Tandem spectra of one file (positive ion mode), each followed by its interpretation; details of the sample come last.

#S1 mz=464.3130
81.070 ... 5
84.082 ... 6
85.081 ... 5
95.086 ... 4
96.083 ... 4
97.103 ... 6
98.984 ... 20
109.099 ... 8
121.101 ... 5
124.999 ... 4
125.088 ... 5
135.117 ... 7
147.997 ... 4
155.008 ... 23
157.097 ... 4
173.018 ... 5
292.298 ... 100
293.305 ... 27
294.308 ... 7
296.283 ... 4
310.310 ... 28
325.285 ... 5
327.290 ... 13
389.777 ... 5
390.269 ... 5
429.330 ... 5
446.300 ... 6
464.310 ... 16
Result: Ion C23H47NO6P+, likely [M+H]+ of C23H46NO6P; structure open. Likely class: Glycerophospholipids. RT = 233 s.
Peak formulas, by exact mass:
464.310: C23H47NO6P+ (precursor)
446.300: C23H45NO5P+ (H2O lost)
327.290: C20H39O3+
310.310: C20H40NO+
292.298: C20H38N+
135.117: C10H15+
124.999: C2H6O4P+
121.101: C9H13+
98.984: H4O4P+
81.070: C6H9+
Structure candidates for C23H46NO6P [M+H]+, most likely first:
0.14 CCCCCC=CCC=CCCCCCCCCNCCOP(=O)(O)OCC(O)CO (in silico)
0.86 something else

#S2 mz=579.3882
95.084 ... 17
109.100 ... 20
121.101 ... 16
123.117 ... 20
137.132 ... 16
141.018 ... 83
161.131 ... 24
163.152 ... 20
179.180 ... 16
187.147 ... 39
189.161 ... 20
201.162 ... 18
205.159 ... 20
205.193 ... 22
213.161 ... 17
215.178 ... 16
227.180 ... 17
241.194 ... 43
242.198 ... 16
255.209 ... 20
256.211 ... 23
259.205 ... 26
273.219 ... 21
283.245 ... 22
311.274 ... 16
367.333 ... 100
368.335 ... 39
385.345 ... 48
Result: Ion formula C33H55O8+; adduct and structure open. Likely class: Steroids and steroid derivatives. RT = 236 s.
Peak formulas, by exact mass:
385.345: C27H45O+
367.333: C27H43+
311.274: C23H35+
273.219: C19H29O+
259.205: C18H27O+
255.209: C19H27+
241.194: C18H25+
227.180: C17H23+
215.178: C16H23+
205.193: C15H25+
205.159: C14H21O+
201.162: C15H21+
187.147: C14H19+
141.018: C6H5O4+
137.132: C10H17+
123.117: C9H15+
121.101: C9H13+

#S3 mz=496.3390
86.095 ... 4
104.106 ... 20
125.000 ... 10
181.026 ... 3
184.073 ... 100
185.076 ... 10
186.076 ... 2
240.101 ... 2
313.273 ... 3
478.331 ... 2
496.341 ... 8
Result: Level 3: LPC 16:0 | C24H50NO7P | [M+H]+. RT = 243 s.
Peak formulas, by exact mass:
496.341: C24H51NO7P+ (precursor)
184.073: C5H15NO4P+
125.000: C2H6O4P+
104.106: C5H14NO+

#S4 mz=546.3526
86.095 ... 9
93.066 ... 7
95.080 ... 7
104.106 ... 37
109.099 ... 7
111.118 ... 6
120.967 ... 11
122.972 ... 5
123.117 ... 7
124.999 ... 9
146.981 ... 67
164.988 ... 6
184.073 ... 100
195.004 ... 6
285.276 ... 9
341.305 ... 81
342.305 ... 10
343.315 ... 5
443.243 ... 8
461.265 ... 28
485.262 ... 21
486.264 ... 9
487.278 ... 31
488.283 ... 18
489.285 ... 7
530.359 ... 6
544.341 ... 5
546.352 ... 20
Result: Ion formula C26H54NNaO7P+; adduct and structure open. Likely class: Glycerophospholipids. RT = 243 s.
Peak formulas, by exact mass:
546.352: C26H54NNaO7P+ (precursor)
487.278: C23H45NaO7P+ (C3H9N lost)
341.305: C21H41O3+
146.981: C2H5NaO4P+
123.117: C9H15+
104.106: C5H14NO+

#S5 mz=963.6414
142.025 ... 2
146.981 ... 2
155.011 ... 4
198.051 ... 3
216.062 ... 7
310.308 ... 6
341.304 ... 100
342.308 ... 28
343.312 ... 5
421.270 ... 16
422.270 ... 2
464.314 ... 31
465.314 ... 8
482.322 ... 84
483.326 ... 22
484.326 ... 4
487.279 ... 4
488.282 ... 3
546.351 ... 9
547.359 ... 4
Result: Ion formula C46H97N2O14P2+; adduct and structure open. Likely class: Glycerophospholipids. RT = 244 s.
Peak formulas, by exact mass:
341.304: C21H41O3+
310.308: C20H40NO+
216.062: C5H15NO6P+

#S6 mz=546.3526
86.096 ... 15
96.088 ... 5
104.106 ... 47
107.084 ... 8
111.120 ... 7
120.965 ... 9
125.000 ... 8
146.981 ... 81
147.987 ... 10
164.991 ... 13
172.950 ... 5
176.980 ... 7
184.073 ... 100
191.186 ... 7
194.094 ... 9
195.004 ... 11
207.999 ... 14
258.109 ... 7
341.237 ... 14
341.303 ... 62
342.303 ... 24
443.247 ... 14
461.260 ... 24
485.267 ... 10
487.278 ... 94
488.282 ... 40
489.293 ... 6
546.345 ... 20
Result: Ion formula C26H54NNaO7P+; adduct and structure open. Likely class: Glycerophospholipids. RT = 246 s.
Peak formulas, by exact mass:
546.345: C26H54NNaO7P+ (precursor)
489.293: C23H47NaO7P+ (C3H7N lost)
487.278: C23H45NaO7P+ (C3H9N lost)
461.260: C21H43NaO7P+ (C5H11N lost)
341.303: C21H41O3+
164.991: C2H7NaO5P+
146.981: C2H5NaO4P+
107.084: C8H11+
104.106: C5H14NO+
86.096: C5H12N+

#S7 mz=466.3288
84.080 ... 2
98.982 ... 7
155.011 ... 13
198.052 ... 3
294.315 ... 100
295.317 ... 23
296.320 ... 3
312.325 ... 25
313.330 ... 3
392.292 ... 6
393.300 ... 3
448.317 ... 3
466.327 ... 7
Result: Ion C23H49NO6P+, likely [M+H]+ of C23H48NO6P; structure open. Likely class: Glycerophospholipids. RT = 257 s.
Peak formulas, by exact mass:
466.327: C23H49NO6P+ (precursor)
392.292: C20H43NO4P+ (C3H6O2 lost)
312.325: C20H42NO+
294.315: C20H40N+
155.011: C3H8O5P+
Structure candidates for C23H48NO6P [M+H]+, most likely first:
0.09 CCCCCCCCC=CCCCCCCCCNCCOP(=O)(O)OCC(O)CO (in silico)
0.91 something else

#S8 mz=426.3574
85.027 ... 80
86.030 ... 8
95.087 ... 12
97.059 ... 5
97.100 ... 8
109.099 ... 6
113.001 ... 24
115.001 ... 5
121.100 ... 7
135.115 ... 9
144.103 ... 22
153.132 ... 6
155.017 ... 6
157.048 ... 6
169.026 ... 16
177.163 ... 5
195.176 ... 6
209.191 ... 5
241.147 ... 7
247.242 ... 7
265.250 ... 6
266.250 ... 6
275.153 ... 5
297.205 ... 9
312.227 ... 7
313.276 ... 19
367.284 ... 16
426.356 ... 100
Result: Ion formula C25H48NO4+; adduct and structure open. Likely class: Fatty Acyls. RT = 261 s.
Peak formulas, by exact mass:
426.356: C25H48NO4+ (precursor)
367.284: C22H39O4+ (C3H9N lost)
313.276: C22H35N+•
297.205: C17H29O4+
265.250: C18H33O+
247.242: C18H31+
177.163: C13H21+
121.100: C9H13+
115.001: C4H3O4+
97.100: C7H13+
85.027: C4H5O2+

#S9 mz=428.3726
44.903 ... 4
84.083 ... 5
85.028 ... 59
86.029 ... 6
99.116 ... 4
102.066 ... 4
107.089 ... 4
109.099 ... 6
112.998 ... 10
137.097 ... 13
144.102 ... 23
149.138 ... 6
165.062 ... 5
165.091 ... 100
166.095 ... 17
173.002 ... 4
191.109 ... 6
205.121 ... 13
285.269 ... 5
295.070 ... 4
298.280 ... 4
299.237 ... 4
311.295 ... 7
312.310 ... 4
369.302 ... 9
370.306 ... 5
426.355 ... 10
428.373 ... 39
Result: Ion formula C25H50NO4+; adduct and structure open. RT = 271 s.
Peak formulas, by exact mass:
428.373: C25H50NO4+ (precursor)
205.121: C13H17O2+
165.091: C10H13O2+
144.102: C7H14NO2+
99.116: C7H15+
85.028: C4H5O2+

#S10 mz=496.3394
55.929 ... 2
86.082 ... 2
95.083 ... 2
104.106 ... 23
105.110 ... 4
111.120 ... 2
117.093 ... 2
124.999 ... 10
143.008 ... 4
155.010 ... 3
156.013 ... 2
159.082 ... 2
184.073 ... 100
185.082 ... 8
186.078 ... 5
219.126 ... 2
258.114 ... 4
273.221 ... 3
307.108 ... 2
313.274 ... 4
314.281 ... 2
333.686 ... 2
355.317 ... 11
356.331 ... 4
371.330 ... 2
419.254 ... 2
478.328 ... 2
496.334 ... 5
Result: Ion formula C24H51NO7P+; adduct and structure open. Likely class: Glycerophospholipids. RT = 273 s.
Peak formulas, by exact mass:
496.334: C24H51NO7P+ (precursor)
355.317: C22H43O3+
184.073: C5H15NO4P+
124.999: C2H6O4P+
104.106: C5H14NO+

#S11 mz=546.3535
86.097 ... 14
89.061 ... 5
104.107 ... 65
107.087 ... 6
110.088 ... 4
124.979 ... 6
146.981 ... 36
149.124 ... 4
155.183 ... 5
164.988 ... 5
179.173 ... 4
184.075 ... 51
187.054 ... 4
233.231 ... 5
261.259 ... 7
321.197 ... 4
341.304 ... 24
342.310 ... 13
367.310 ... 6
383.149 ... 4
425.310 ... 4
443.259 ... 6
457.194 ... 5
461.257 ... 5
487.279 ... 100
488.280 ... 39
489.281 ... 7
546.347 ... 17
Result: Tentative: LPC 18:0 (C26H54NO7P, [M+Na]+). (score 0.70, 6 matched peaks). RT = 274 s.
Peak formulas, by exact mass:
546.347: C26H54NNaO7P+ (precursor)
487.279: C23H45NaO7P+ (C3H9N lost)
341.304: C21H41O3+
146.981: C2H5NaO4P+
104.107: C5H14NO+
86.097: C5H12N+

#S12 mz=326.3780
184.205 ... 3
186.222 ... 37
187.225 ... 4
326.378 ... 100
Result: [M]+ of C22H48N: Didecyl-dimethylammonium, CCCCCCCCCC[N+](C)(C)CCCCCCCCCC, or an isomer much like it. Likely class: Organonitrogen compounds. RT = 282 s.
Peak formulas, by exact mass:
326.378: C22H48N+ (precursor)
186.222: C12H28N+
184.205: C12H26N+
Structure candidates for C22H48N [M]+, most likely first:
0.48 Didecyl-dimethylammonium, CCCCCCCCCC[N+](C)(C)CCCCCCCCCC
0.52 something else

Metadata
Species: Mus musculus
MS platform: impact
Genotype: ApoE knockout
Material: feces
Title: ApoE-Knockout Mice Hypoxia Antibiotics
Accession: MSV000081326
